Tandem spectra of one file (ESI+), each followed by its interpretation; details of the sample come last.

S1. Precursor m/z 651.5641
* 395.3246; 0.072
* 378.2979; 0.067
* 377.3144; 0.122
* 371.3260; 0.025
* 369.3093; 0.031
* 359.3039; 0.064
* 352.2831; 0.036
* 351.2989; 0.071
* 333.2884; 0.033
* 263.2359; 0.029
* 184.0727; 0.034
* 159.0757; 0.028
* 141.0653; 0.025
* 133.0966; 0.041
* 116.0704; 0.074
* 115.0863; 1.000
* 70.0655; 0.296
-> Likely formula C39H74N2O5 ([M+H]+, ion C39H75N2O5+). Retention time: 1404 s.
Ranked candidates for C39H74N2O5 [M+H]+: CCCCCCC=CCCCCCCCC(CC(=O)NC(CCCN)C(=O)O)OC(=O)CCCCCCCCCCCCCCC (in silico) (0.13); CCCCCCCCC=CC(CCCCCCC(=O)NC(CCCN)C(=O)O)OC(=O)CCCCCCCCCCCCCCC (0.06); not listed (0.81)
Fragment ions: 395.3246 = C23H43N2O3+; 377.3144 = C23H41N2O2+; 351.2989 = C21H39N2O2+; 133.0966 = C5H13N2O2+; 116.0704 = C5H10NO2+; 115.0863 = C5H11N2O+; 70.0655 = C4H8N+

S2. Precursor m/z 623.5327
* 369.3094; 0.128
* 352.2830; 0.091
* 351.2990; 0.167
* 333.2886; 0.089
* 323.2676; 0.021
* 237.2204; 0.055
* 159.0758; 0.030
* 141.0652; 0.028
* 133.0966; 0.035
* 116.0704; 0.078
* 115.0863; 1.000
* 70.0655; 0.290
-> Likely formula C37H70N2O5 ([M+H]+, ion C37H71N2O5+). Class: Carboxylic acids and derivatives. Retention time: 1399 s.
Ranked candidates for C37H70N2O5 [M+H]+: CCCCCCC=CCCCCCCCC(=O)OC(CCCCCCCCCCCCC)CC(=O)NC(CCCN)C(=O)O (in silico) (0.12); CCCCCCC=CCCCCCCCC(=O)OC(CCCCCCCC)CCCCCCC(=O)NC(CCCN)C(=O)O (0.10); CCCCCCC=CCCCCCCCC(=O)OC(CCCCCCC)CCCCCCCC(=O)NC(CCCN)C(=O)O (in silico) (0.03); not listed (0.75)
Fragment ions: 369.3094 = C21H41N2O3+; 352.2830 = C21H38NO3+; 351.2990 = C21H39N2O2+; 333.2886 = C21H37N2O+; 237.2204 = C16H29O+; 116.0704 = C5H10NO2+; 115.0863 = C5H11N2O+; 70.0655 = C4H8N+

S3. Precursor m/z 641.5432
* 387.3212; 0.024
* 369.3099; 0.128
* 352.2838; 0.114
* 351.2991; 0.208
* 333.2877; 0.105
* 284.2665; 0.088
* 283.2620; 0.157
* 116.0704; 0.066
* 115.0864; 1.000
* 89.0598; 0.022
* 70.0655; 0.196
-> Likely formula C37H72N2O6 ([M+H]+, ion C37H73N2O6+). Retention time: 1411 s.
Ranked candidates for C37H72N2O6 [M+H]+: CCCCCCCCCCCCCC(O)CC(=O)OC(CCCCCCCCCCCCC)CC(=O)NC(CCCN)C(=O)O (in silico) (0.12); CC(C)CCCCCCCCCCC(O)CC(=O)OC(CCCCCCCCCCC(C)C)CC(=O)NC(CCCN)C(=O)O (in silico) (0.05); not listed (0.83)
Fragment ions: 369.3099 = C21H41N2O3+; 352.2838 = C21H38NO3+; 351.2991 = C21H39N2O2+; 283.2620 = C18H35O2+; 116.0704 = C5H10NO2+; 115.0864 = C5H11N2O+; 70.0655 = C4H8N+

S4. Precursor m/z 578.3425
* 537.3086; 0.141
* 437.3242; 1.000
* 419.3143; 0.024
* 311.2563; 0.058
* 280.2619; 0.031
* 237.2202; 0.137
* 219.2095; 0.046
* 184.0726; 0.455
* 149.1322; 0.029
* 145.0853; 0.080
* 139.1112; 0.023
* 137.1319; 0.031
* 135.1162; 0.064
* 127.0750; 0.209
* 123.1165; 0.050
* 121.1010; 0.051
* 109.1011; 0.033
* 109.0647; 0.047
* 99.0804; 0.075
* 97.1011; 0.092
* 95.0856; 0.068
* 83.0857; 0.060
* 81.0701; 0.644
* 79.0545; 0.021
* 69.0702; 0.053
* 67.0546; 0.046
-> Ion formula C28H53NO9P+; adduct and structure open. Class: Glycerophospholipids. Retention time: 1409 s.
Fragment ions: 437.3242 = C26H45O5+; 311.2563 = C19H35O3+; 237.2202 = C16H29O+; 219.2095 = C16H27+; 184.0726 = C5H15NO4P+; 145.0853 = C7H13O3+; 135.1162 = C10H15+; 127.0750 = C7H11O2+; 123.1165 = C9H15+; 121.1010 = C9H13+; 109.0647 = C7H9O+; 99.0804 = C6H11O+; 97.1011 = C7H13+; 95.0856 = C7H11+; 83.0857 = C6H11+; 81.0701 = C6H9+; 69.0702 = C5H9+; 67.0546 = C5H7+

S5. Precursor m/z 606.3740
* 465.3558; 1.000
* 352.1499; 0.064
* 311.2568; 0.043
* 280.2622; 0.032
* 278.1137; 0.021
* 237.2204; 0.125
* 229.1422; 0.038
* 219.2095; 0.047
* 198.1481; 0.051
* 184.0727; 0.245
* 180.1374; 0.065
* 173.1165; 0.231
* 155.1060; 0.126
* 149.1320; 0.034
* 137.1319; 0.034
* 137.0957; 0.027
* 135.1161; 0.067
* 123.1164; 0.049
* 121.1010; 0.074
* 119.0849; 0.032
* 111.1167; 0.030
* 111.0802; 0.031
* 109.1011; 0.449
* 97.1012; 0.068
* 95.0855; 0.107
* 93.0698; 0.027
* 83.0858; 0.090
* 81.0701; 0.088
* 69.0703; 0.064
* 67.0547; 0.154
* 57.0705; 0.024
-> Ion formula C30H57NO9P+; adduct and structure open. Class: Glycerophospholipids. Retention time: 1403 s.
Fragment ions: 465.3558 = C28H49O5+; 352.1499 = C14H27NO7P+; 311.2568 = C19H35O3+; 237.2204 = C16H29O+; 219.2095 = C16H27+; 198.1481 = C11H20NO2+; 184.0727 = C5H15NO4P+; 180.1374 = C11H18NO+; 173.1165 = C9H17O3+; 155.1060 = C9H15O2+; 135.1161 = C10H15+; 123.1164 = C9H15+; 121.1010 = C9H13+; 109.1011 = C8H13+; 97.1012 = C7H13+; 95.0855 = C7H11+; 83.0858 = C6H11+; 81.0701 = C6H9+; 69.0703 = C5H9+; 67.0547 = C5H7+

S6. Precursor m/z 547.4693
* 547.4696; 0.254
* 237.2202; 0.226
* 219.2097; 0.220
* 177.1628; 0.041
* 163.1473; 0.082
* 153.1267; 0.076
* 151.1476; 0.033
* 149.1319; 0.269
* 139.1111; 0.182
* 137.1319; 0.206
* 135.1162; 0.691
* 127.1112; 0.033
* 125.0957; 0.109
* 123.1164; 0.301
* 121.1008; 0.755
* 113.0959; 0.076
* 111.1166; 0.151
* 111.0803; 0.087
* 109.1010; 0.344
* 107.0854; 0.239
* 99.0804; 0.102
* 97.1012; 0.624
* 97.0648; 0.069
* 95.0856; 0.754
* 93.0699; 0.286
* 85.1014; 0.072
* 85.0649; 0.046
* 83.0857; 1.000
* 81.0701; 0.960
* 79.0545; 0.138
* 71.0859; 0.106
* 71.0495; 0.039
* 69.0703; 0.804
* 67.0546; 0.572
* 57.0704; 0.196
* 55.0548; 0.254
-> Ion formula C35H63O4+; adduct and structure open. Retention time: 1404 s.
Fragment ions: 547.4696 = precursor; 237.2202 = C16H29O+; 219.2097 = C16H27+; 177.1628 = C13H21+; 163.1473 = C12H19+; 153.1267 = C10H17O+; 149.1319 = C11H17+; 139.1111 = C9H15O+; 137.1319 = C10H17+; 135.1162 = C10H15+; 125.0957 = C8H13O+; 123.1164 = C9H15+; 121.1008 = C9H13+; 113.0959 = C7H13O+; 111.1166 = C8H15+; 111.0803 = C7H11O+; 109.1010 = C8H13+; 107.0854 = C8H11+; 99.0804 = C6H11O+; 97.1012 = C7H13+; 97.0648 = C6H9O+; 95.0856 = C7H11+; 93.0699 = C7H9+; 85.1014 = C6H13+; 85.0649 = C5H9O+; 83.0857 = C6H11+; 81.0701 = C6H9+; 79.0545 = C6H7+; 71.0859 = C5H11+; 69.0703 = C5H9+; 67.0546 = C5H7+; 57.0704 = C4H9+; 55.0548 = C4H7+

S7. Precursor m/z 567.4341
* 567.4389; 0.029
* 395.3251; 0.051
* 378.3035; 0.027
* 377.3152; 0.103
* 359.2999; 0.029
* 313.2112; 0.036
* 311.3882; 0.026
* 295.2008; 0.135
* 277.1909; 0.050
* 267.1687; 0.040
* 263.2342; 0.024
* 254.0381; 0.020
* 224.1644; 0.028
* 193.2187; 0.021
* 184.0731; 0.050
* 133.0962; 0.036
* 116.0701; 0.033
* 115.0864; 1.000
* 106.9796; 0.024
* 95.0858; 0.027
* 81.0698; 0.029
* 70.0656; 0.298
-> Likely formula C32H58N2O6 ([M+H]+, ion C32H59N2O6+). Retention time: 1405 s.
Fragment ions: 567.4389 = precursor; 395.3251 = C23H43N2O3+; 377.3152 = C23H41N2O2+; 295.2008 = C16H27N2O3+; 277.1909 = C16H25N2O2+; 115.0864 = C5H11N2O+; 70.0656 = C4H8N+

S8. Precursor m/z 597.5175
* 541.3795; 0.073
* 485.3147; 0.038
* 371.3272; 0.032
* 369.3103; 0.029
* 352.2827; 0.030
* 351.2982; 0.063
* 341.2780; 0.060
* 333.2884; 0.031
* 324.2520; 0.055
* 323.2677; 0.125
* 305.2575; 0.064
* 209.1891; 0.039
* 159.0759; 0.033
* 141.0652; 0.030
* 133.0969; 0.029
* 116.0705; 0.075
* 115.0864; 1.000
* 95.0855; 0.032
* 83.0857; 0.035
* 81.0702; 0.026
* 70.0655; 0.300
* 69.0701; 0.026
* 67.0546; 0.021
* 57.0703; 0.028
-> Likely formula C35H68N2O5 ([M+H]+, ion C35H69N2O5+). Retention time: 1411 s.
Ranked candidates for C35H68N2O5 [M+H]+: CCCCCCCCCCCCCCCC(=O)OC(CCCCCCCCCCC)CC(=O)NC(CCCN)C(=O)O (in silico) (0.17); CCCCCCCCCCCCCCCC(=O)OC(CCCCCC)CCCCCCC(=O)NC(CCCN)C(=O)O (0.13); not listed (0.70)
Fragment ions: 341.2780 = C19H37N2O3+; 324.2520 = C19H34NO3+; 323.2677 = C19H35N2O2+; 305.2575 = C19H33N2O+; 116.0705 = C5H10NO2+; 115.0864 = C5H11N2O+; 70.0655 = C4H8N+

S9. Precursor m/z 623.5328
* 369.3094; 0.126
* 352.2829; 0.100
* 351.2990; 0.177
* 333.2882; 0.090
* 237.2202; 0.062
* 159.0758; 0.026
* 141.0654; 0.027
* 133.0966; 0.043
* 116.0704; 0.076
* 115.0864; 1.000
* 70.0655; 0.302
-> Likely formula C37H70N2O5 ([M+H]+, ion C37H71N2O5+). Retention time: 1410 s.
Ranked candidates for C37H70N2O5 [M+H]+: CCCCCCC=CCCCCCCCC(=O)OC(CCCCCCCCCCCCC)CC(=O)NC(CCCN)C(=O)O (in silico) (0.12); CCCCCCC=CCCCCCCCC(=O)OC(CCCCCCCC)CCCCCCC(=O)NC(CCCN)C(=O)O (0.10); CCCCCCC=CCCCCCCCC(=O)OC(CCCCCCC)CCCCCCCC(=O)NC(CCCN)C(=O)O (in silico) (0.03); not listed (0.75)
Fragment ions: 369.3094 = C21H41N2O3+; 352.2829 = C21H38NO3+; 351.2990 = C21H39N2O2+; 333.2882 = C21H37N2O+; 237.2202 = C16H29O+; 133.0966 = C5H13N2O2+; 116.0704 = C5H10NO2+; 115.0864 = C5H11N2O+; 70.0655 = C4H8N+

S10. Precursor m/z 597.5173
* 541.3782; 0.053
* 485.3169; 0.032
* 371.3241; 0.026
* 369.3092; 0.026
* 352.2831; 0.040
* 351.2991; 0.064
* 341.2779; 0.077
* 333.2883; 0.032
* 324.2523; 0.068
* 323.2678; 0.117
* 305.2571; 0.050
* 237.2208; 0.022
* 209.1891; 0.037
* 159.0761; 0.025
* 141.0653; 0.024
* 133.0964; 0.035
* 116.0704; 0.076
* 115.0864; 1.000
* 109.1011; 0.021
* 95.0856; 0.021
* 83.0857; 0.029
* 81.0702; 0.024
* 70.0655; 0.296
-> Likely formula C35H68N2O5 ([M+H]+, ion C35H69N2O5+). Class: Carboxylic acids and derivatives. Retention time: 1400 s.
Ranked candidates for C35H68N2O5 [M+H]+: CCCCCCCCCCCCCCCC(=O)OC(CCCCCCCCCCC)CC(=O)NC(CCCN)C(=O)O (in silico) (0.17); CCCCCCCCCCCCCCCC(=O)OC(CCCCCC)CCCCCCC(=O)NC(CCCN)C(=O)O (0.13); not listed (0.70)
Fragment ions: 351.2991 = C21H39N2O2+; 341.2779 = C19H37N2O3+; 324.2523 = C19H34NO3+; 323.2678 = C19H35N2O2+; 305.2571 = C19H33N2O+; 116.0704 = C5H10NO2+; 115.0864 = C5H11N2O+; 70.0655 = C4H8N+

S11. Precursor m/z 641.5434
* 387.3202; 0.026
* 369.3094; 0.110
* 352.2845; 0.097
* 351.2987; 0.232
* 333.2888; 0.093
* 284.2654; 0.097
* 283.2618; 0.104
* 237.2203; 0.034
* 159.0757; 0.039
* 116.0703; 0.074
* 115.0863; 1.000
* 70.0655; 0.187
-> Likely formula C37H72N2O6 ([M+H]+, ion C37H73N2O6+). Retention time: 1401 s.
Ranked candidates for C37H72N2O6 [M+H]+: CCCCCCCCCCCCCC(O)CC(=O)OC(CCCCCCCCCCCCC)CC(=O)NC(CCCN)C(=O)O (in silico) (0.12); CC(C)CCCCCCCCCCC(O)CC(=O)OC(CCCCCCCCCCC(C)C)CC(=O)NC(CCCN)C(=O)O (in silico) (0.05); not listed (0.83)
Fragment ions: 369.3094 = C21H41N2O3+; 352.2845 = C21H38NO3+; 351.2987 = C21H39N2O2+; 333.2888 = C21H37N2O+; 283.2618 = C18H35O2+; 116.0703 = C5H10NO2+; 115.0863 = C5H11N2O+; 70.0655 = C4H8N+

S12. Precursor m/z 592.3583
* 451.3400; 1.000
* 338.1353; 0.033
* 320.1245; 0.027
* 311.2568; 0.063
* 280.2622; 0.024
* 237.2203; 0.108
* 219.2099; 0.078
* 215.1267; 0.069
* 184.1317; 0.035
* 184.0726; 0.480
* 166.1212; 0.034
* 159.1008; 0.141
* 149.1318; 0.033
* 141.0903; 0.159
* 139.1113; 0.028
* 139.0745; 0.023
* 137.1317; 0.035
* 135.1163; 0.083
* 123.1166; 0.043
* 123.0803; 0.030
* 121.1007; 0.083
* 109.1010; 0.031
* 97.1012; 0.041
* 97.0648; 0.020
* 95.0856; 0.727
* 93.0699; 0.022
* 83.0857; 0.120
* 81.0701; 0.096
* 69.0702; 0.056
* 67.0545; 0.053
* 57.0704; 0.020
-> Ion formula C29H55NO9P+; adduct and structure open. Retention time: 1400 s.
Fragment ions: 451.3400 = C27H47O5+; 311.2568 = C19H35O3+; 237.2203 = C16H29O+; 219.2099 = C16H27+; 215.1267 = C11H19O4+; 184.0726 = C5H15NO4P+; 159.1008 = C8H15O3+; 141.0903 = C8H13O2+; 135.1163 = C10H15+; 123.1166 = C9H15+; 121.1007 = C9H13+; 97.1012 = C7H13+; 95.0856 = C7H11+; 83.0857 = C6H11+; 81.0701 = C6H9+; 69.0702 = C5H9+; 67.0545 = C5H7+

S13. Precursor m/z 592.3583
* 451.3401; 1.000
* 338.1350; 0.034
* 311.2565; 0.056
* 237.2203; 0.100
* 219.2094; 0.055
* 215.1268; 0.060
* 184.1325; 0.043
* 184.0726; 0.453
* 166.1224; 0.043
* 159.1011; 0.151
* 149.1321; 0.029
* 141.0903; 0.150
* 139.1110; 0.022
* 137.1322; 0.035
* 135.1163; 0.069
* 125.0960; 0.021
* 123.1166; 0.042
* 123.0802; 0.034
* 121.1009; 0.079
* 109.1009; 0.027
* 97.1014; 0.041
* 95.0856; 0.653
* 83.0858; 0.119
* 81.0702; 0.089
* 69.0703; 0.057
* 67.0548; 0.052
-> Ion formula C29H55NO9P+; adduct and structure open. Retention time: 1410 s.
Fragment ions: 451.3401 = C27H47O5+; 311.2565 = C19H35O3+; 237.2203 = C16H29O+; 219.2094 = C16H27+; 215.1268 = C11H19O4+; 184.1325 = C10H18NO2+; 184.0726 = C5H15NO4P+; 166.1224 = C10H16NO+; 159.1011 = C8H15O3+; 141.0903 = C8H13O2+; 135.1163 = C10H15+; 123.1166 = C9H15+; 121.1009 = C9H13+; 97.1014 = C7H13+; 95.0856 = C7H11+; 83.0858 = C6H11+; 81.0702 = C6H9+; 69.0703 = C5H9+; 67.0548 = C5H7+

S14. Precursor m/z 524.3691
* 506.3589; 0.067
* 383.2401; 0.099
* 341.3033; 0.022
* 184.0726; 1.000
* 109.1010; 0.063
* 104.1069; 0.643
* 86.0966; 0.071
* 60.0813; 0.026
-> lysophosphatidylcholine; LPC 18:0; C26H54NO7P; [M+H]+. The spectrum gives chain length, not branching or attachment site. Retention time: 1407 s.
Fragment ions: 506.3589 = C26H53NO6P+; 184.0726 = C5H15NO4P+; 109.1010 = C8H13+; 104.1069 = C5H14NO+; 86.0966 = C5H12N+

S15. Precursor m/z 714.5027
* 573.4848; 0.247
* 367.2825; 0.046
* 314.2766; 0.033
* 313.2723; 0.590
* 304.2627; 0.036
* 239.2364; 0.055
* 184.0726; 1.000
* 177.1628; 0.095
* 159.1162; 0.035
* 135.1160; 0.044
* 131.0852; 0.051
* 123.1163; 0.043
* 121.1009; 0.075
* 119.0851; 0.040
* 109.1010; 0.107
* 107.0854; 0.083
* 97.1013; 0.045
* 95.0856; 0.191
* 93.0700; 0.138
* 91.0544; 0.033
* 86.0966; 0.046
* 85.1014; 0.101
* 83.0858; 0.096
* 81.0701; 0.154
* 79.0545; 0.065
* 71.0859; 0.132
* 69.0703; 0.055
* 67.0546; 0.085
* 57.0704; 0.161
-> Ion formula C39H73NO8P+; adduct and structure open. Retention time: 1403 s.
Fragment ions: 573.4848 = C37H65O4+; 367.2825 = C22H39O4+; 313.2723 = C19H37O3+; 239.2364 = C16H31O+; 184.0726 = C5H15NO4P+; 177.1628 = C13H21+; 135.1160 = C10H15+; 131.0852 = C10H11+; 123.1163 = C9H15+; 121.1009 = C9H13+; 109.1010 = C8H13+; 107.0854 = C8H11+; 97.1013 = C7H13+; 95.0856 = C7H11+; 93.0700 = C7H9+; 86.0966 = C5H12N+; 85.1014 = C6H13+; 83.0858 = C6H11+; 81.0701 = C6H9+; 79.0545 = C6H7+; 71.0859 = C5H11+; 69.0703 = C5H9+; 67.0546 = C5H7+; 57.0704 = C4H9+

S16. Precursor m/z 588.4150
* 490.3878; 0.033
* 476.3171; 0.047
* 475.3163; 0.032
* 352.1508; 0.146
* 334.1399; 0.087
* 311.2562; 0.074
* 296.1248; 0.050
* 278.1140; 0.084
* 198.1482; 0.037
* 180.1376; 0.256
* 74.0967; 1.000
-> Not annotated. Retention time: 1410 s.

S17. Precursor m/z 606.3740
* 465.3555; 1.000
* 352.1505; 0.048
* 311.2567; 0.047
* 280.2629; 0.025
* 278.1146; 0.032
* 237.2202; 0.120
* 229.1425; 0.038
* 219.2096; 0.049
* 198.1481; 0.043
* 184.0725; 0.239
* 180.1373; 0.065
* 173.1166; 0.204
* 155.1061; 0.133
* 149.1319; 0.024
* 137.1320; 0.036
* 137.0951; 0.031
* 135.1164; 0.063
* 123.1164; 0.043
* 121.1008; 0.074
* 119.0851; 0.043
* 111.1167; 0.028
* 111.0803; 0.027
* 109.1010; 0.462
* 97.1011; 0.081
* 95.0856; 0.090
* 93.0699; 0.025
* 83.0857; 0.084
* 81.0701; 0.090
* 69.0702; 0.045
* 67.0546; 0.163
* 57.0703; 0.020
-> Ion formula C30H57NO9P+; adduct and structure open. Retention time: 1413 s.
Fragment ions: 465.3555 = C28H49O5+; 352.1505 = C14H27NO7P+; 311.2567 = C19H35O3+; 237.2202 = C16H29O+; 219.2096 = C16H27+; 198.1481 = C11H20NO2+; 184.0725 = C5H15NO4P+; 180.1373 = C11H18NO+; 173.1166 = C9H17O3+; 155.1061 = C9H15O2+; 135.1164 = C10H15+; 123.1164 = C9H15+; 121.1008 = C9H13+; 119.0851 = C9H11+; 109.1010 = C8H13+; 97.1011 = C7H13+; 95.0856 = C7H11+; 83.0857 = C6H11+; 81.0701 = C6H9+; 69.0702 = C5H9+; 67.0546 = C5H7+

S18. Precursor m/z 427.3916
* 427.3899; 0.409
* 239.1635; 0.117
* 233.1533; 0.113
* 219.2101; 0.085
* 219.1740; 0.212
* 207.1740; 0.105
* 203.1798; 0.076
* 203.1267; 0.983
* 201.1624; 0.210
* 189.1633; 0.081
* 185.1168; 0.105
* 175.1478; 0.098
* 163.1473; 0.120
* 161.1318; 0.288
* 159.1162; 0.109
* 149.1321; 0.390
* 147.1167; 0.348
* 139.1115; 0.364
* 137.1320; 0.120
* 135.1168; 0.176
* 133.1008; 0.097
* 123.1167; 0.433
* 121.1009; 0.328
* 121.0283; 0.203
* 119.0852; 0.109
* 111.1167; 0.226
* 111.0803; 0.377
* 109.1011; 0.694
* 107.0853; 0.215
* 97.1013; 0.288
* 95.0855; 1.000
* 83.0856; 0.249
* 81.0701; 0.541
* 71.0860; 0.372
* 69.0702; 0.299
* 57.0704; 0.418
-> Ion formula C30H51O+; adduct and structure open. Retention time: 1402 s.
Fragment ions: 427.3899 = precursor; 219.2101 = C16H27+; 219.1740 = C15H23O+; 207.1740 = C14H23O+; 203.1798 = C15H23+; 201.1624 = C15H21+; 189.1633 = C14H21+; 175.1478 = C13H19+; 163.1473 = C12H19+; 161.1318 = C12H17+; 159.1162 = C12H15+; 149.1321 = C11H17+; 147.1167 = C11H15+; 139.1115 = C9H15O+; 137.1320 = C10H17+; 135.1168 = C10H15+; 133.1008 = C10H13+; 123.1167 = C9H15+; 121.1009 = C9H13+; 119.0852 = C9H11+; 111.1167 = C8H15+; 111.0803 = C7H11O+; 109.1011 = C8H13+; 107.0853 = C8H11+; 97.1013 = C7H13+; 95.0855 = C7H11+; 83.0856 = C6H11+; 81.0701 = C6H9+; 71.0860 = C5H11+; 69.0702 = C5H9+; 57.0704 = C4H9+

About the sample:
Sample origin: Pseudovibrio ascidiaceicola
Acquired on: Q Exactive Plus
Preparation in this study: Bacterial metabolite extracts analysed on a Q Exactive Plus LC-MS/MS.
Study design: Metabolite extracts of marine bacterial isolates from the Wadden Sea were submitted as reference data for microbeMASST. Each run is a different bacterial isolate, with no treatment comparison.
Material: bacterial metabolite extract
Setting: Wadden Sea isolate
Study: microbeMASST submission MPI Bremen
Keywords: Bacteria, Metabolite extract
